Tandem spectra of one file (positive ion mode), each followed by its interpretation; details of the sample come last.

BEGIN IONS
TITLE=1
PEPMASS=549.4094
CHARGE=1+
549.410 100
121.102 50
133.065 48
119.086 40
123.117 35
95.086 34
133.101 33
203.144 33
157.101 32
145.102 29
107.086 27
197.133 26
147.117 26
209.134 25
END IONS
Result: Likely formula C40H52O ([M+H]+, ion C40H53O+). Class: Prenol lipids. RT = 392 s.
Fragment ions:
  95.086 C7H11+
  107.086 C8H11+
  119.086 C9H11+
  121.102 C9H13+
  123.117 C9H15+
  133.065 C9H9O+
  133.101 C10H13+
  145.102 C11H13+
  147.117 C11H15+
  157.101 C12H13+
  197.133 C15H17+
  203.144 C14H19O+
  209.134 C16H17+
  549.410 C40H53O+ precursor

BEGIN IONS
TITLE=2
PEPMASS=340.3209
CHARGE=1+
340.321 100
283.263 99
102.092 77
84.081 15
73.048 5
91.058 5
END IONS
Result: Ion formula C21H42NO2+; adduct and structure open. Possibly formed in the source. RT = 393 s.
Fragment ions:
  84.081 C5H10N+
  102.092 C5H12NO+
  283.263 C18H35O2+ loss of C3H7N
  340.321 C21H42NO2+ precursor

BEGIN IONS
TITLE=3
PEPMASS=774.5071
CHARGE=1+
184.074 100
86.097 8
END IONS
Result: Lipid: PC 36:8 (C44H72NO8P, [M+H]+). RT = 411 s.
Fragment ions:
  86.097 C5H12N+
  184.074 C5H15NO4P+

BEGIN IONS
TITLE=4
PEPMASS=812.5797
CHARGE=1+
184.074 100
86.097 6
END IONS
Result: Tentative composition C45H83NO9P+. RT = 438 s.
Fragment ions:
  86.097 C5H12N+
  184.074 C5H15NO4P+

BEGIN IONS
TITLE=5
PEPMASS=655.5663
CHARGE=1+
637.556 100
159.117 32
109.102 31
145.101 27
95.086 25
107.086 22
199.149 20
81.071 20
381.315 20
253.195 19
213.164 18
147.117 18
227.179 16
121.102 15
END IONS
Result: Ion formula C43H75O4+; adduct and structure open. RT = 375 s.
Fragment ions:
  81.071 C6H9+
  95.086 C7H11+
  107.086 C8H11+
  109.102 C8H13+
  121.102 C9H13+
  145.101 C11H13+
  147.117 C11H15+
  159.117 C12H15+
  199.149 C15H19+
  213.164 C16H21+
  253.195 C19H25+
  637.556 C43H73O3+ loss of H2O

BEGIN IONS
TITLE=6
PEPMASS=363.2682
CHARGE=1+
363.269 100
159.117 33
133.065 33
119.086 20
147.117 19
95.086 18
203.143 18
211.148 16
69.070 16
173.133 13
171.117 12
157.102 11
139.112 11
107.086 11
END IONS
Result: Tentative composition C26H35O+. RT = 396 s.
Fragment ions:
  69.070 C5H9+
  95.086 C7H11+
  107.086 C8H11+
  119.086 C9H11+
  133.065 C9H9O+
  139.112 C9H15O+
  147.117 C11H15+
  157.102 C12H13+
  159.117 C12H15+
  171.117 C13H15+
  173.133 C13H17+
  203.143 C14H19O+
  363.269 C26H35O+ precursor

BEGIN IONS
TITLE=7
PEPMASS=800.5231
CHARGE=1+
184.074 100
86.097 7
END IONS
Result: Likely formula C46H74NO8P ([M+H]+, ion C46H75NO8P+). Class: Glycerophospholipids. RT = 435 s.
Fragment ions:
  86.097 C5H12N+
  184.074 C5H15NO4P+

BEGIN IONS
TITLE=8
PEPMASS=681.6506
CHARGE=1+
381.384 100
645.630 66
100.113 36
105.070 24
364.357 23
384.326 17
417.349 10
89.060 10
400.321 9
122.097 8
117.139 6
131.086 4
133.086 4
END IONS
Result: Likely formula C42H84N2O4 ([M+H]+, ion C42H85N2O4+). Class: Fatty Acyls. RT = 417 s.
Fragment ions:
  100.113 C6H14N+
  105.070 C8H9+
  117.139 C6H17N2+
  122.097 C8H12N+
  131.086 C10H11+
  381.384 C24H49N2O+
  645.630 C42H81N2O2+ loss of 2 H2O
Ranked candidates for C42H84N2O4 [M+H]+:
  CCCCCCC(O)CCCCCCCCCCC(=O)NCCCCCCNC(=O)CCCCCCCCCCC(O)CCCCCC 0.30
  other 0.70

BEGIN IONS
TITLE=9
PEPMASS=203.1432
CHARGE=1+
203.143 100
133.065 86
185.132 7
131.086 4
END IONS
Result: Ion formula C14H19O+; adduct and structure open. RT = 385 s.
Fragment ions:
  131.086 C10H11+ loss of C4H8O
  133.065 C9H9O+ loss of C5H10
  185.132 C14H17+ loss of H2O
  203.143 C14H19O+ precursor

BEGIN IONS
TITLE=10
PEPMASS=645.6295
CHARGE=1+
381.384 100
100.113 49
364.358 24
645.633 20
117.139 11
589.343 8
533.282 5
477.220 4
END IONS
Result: Likely formula C42H80N2O2 ([M+H]+, ion C42H81N2O2+). RT = 374 s.
Fragment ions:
  100.113 C6H14N+
  117.139 C6H17N2+
  364.358 C24H46NO+
  381.384 C24H49N2O+
  645.633 C42H81N2O2+ precursor
Ranked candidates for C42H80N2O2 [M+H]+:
  N-[6-[[(Z)-octadec-9-enoyl]amino]hexyl]octadec-9-enamide, CCCCCCCCC=CCCCCCCCC(=O)NCCCCCCNC(=O)CCCCCCCC=CCCCCCCCC 0.58
  other 0.42

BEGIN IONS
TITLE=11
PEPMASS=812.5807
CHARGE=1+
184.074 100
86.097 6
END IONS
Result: Tentative composition C45H83NO9P+. RT = 406 s.
Fragment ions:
  86.097 C5H12N+
  184.074 C5H15NO4P+

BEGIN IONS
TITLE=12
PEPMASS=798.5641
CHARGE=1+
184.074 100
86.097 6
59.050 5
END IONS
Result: [M+H]+ of PC 36:4;O, C44H80NO9P. RT = 375 s.
Fragment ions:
  59.050 C3H7O+
  86.097 C5H12N+
  184.074 C5H15NO4P+

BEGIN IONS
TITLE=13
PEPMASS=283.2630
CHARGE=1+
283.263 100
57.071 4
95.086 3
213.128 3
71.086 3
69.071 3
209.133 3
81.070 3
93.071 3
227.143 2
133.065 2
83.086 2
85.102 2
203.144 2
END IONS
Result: Ion formula C18H35O2+; adduct and structure open. RT = 396 s.
Fragment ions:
  57.071 C4H9+
  69.071 C5H9+
  71.086 C5H11+
  81.070 C6H9+
  83.086 C6H11+
  85.102 C6H13+
  93.071 C7H9+
  95.086 C7H11+
  283.263 C18H35O2+ precursor

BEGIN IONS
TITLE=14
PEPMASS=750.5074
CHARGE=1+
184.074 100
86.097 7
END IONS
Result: Likely formula C42H72NO8P ([M+H]+, ion C42H73NO8P+). Class: Glycerophospholipids. RT = 419 s.
Fragment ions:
  86.097 C5H12N+
  184.074 C5H15NO4P+

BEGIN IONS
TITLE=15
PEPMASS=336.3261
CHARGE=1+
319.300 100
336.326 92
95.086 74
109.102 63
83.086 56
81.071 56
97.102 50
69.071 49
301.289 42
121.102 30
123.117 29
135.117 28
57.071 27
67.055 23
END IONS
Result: Likely formula C22H41NO ([M+H]+, ion C22H42NO+). RT = 382 s.
Fragment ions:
  57.071 C4H9+
  67.055 C5H7+
  69.071 C5H9+
  81.071 C6H9+
  83.086 C6H11+
  95.086 C7H11+
  97.102 C7H13+
  109.102 C8H13+
  121.102 C9H13+
  123.117 C9H15+
  135.117 C10H15+
  301.289 C22H37+ loss of H2O + NH3
  319.300 C22H39O+ loss of NH3
  336.326 C22H42NO+ precursor

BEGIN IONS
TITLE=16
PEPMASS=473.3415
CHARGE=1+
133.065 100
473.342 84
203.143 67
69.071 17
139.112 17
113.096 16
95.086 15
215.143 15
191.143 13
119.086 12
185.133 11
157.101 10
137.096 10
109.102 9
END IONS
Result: Tentative composition C33H45O2+. RT = 385 s.
Fragment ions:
  69.071 C5H9+
  95.086 C7H11+
  109.102 C8H13+
  113.096 C7H13O+
  119.086 C9H11+
  133.065 C9H9O+
  137.096 C9H13O+
  139.112 C9H15O+
  157.101 C12H13+
  185.133 C14H17+
  191.143 C13H19O+
  203.143 C14H19O+
  215.143 C15H19O+
  473.342 C33H45O2+ precursor

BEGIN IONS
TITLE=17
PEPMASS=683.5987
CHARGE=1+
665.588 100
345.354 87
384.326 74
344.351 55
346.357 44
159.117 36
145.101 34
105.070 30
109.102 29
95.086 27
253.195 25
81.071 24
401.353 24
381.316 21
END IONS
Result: C45H79O4+ fits the precursor and fragments; [M+H]+ of C45H78O4. Structure not assigned. RT = 438 s.
Fragment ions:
  81.071 C6H9+
  95.086 C7H11+
  105.070 C8H9+
  109.102 C8H13+
  145.101 C11H13+
  159.117 C12H15+
  253.195 C19H25+
  345.354 C25H45+
  381.316 C27H41O+
  665.588 C45H77O3+ loss of H2O

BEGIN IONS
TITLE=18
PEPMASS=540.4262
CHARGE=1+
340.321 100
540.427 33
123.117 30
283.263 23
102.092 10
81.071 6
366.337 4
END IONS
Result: Ion formula C31H58NO6+; adduct and structure open. Class: Fatty Acyls. RT = 401 s.
Fragment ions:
  81.071 C6H9+
  102.092 C5H12NO+
  123.117 C9H15+
  283.263 C18H35O2+
  340.321 C21H42NO2+
  366.337 C23H44NO2+
  540.427 C31H58NO6+ precursor

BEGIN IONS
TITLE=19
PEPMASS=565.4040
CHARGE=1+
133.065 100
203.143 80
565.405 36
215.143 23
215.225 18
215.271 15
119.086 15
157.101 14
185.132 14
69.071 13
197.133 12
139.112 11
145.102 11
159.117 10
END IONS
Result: C40H52O2, [M+H]+: Canthaxanthin (Euglenanone) or an isomer (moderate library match). CC(C=CC=C(C)C=CC1=C(C)C(=O)CCC1(C)C)=CC=CC=C(C)C=CC=C(C)C=CC1=C(C)C(=O)CCC1(C)C. Compound class: Lipids and lipid-like molecules / Prenol lipids. RT = 392 s.
Fragment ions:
  69.071 C5H9+
  119.086 C9H11+
  133.065 C9H9O+
  139.112 C9H15O+
  145.102 C11H13+
  157.101 C12H13+
  159.117 C12H15+
  185.132 C14H17+
  197.133 C15H17+
  203.143 C14H19O+
  215.143 C15H19O+
  565.405 C40H53O2+ precursor

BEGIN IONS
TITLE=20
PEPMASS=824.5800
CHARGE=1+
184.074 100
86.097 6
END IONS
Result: [M+H]+ of PC 38:5;O, C46H82NO9P. RT = 409 s.
Fragment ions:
  86.097 C5H12N+
  184.074 C5H15NO4P+

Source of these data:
Species: Danio rerio
Mass spectrometer: Thermo Q Exactive HF-X Orbitrap
Material: muscle
Method: reversed phase C18, positive/negative switching, lipidomics
Time: 4 weeks
Genotype: wild type
Sample: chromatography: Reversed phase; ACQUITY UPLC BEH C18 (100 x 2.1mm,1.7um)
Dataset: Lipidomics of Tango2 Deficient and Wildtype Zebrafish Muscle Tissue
